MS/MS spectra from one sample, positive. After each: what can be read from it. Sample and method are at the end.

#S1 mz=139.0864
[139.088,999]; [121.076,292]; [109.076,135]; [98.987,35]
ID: Peaks explained: 121.076 C7H9N2+, 109.076 C6H9N2+. Likely formula C7H10N2O ([M+H]+, ion C7H11N2O+). Confidence 0.90. Retention 82 s.
Chance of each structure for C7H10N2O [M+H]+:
- (5-cyclopropyl-1H-imidazol-2-yl)methanol, OCc1ncc(C2CC2)[nH]1: 0.12
- 3-(1-methylimidazol-2-yl)prop-2-en-1-ol, Cn1ccnc1C=CCO: 0.06
- 3-(2-methyl-1H-imidazol-5-yl)prop-2-en-1-ol, Cc1ncc(C=CCO)[nH]1: 0.06
- (5,6-dimethylpyrimidin-4-yl)methanol, Cc1ncnc(CO)c1C: 0.03
- not listed: 0.73

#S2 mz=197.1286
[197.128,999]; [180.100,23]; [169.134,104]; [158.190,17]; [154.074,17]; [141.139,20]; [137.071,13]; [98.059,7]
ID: Main product ions: 180.100 C10H14NO2+, 169.134 C9H17N2O+, 141.139 C8H17N2+. Likely formula C10H16N2O2 ([M+H]+, ion C10H17N2O2+). Confidence 0.76. Retention 195 s.
Chance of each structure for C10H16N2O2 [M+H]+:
- CCCC1NC(=O)C2CCCN2C1=O: 0.10
- 1-cyclopropyl-3-propan-2-ylpiperazine-2,5-dione, CC(C)C1NC(=O)CN(C2CC2)C1=O: 0.03
- 3-ethyl-1-(2-methylcyclopropyl)piperazine-2,5-dione, CCC1NC(=O)CN(C2CC2C)C1=O: 0.03
- not listed: 0.84

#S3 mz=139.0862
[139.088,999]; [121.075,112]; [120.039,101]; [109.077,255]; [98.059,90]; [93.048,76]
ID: Assigned ions: 121.075 C7H9N2+, 109.077 C6H9N2+, 98.059 C5H8NO+. Ion formula C7H11N2O+; adduct and structure open. Confidence 0.96. Retention 218 s.

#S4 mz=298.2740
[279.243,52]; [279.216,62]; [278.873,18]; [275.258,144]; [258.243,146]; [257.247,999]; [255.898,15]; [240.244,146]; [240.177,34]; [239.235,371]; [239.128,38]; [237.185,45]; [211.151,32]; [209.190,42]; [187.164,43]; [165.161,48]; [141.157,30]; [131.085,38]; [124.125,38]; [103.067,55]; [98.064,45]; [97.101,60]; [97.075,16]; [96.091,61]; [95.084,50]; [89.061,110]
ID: Peaks explained: 258.243 C15H32NO2+, 257.247 C16H33O2+, 239.235 C16H31O+. Ion formula C18H36NO2+; adduct and structure open. Confidence 0.95. Retention 459 s.

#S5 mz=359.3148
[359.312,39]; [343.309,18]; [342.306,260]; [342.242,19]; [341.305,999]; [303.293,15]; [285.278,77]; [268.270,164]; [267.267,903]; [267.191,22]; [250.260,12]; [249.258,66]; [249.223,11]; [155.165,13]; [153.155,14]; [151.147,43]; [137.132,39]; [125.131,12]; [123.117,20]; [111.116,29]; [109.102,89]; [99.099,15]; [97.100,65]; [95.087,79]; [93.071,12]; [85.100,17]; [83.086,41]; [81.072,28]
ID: Fragment formulas: 341.305 C21H41O3+, 285.278 C18H37O2+, 267.267 C18H35O+, 249.258 C18H33+, 109.102 C8H13+, 95.087 C7H11+. Ion formula C21H43O4+; adduct and structure open. Class: Glycerolipids. Confidence 1.00. Retention 470 s.

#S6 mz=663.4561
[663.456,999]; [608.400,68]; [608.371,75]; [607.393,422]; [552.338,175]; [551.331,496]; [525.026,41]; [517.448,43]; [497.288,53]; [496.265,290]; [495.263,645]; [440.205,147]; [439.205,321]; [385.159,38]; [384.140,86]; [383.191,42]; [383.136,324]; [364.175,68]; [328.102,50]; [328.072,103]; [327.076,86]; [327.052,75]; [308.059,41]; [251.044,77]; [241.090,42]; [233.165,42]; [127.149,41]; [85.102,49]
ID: Losses: C4H8 (butene) to 607.393. Tentative: Tris(2,4-di-tert-butylphenyl)phosphate (C42H63O4P, [M+H]+), CC(C)(C)c1ccc(OP(=O)(Oc2ccc(C(C)(C)C)cc2C(C)(C)C)Oc2ccc(C(C)(C)C)cc2C(C)(C)C)c(C(C)(C)C)c1, or a close isomer. Class: Organic acids and derivatives > Organic phosphoric acids and derivatives. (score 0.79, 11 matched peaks). Retention 554 s.

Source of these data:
Mass spectrometer: maXis
Run type: blank
Study: Staphylococcus healthy skin isolates
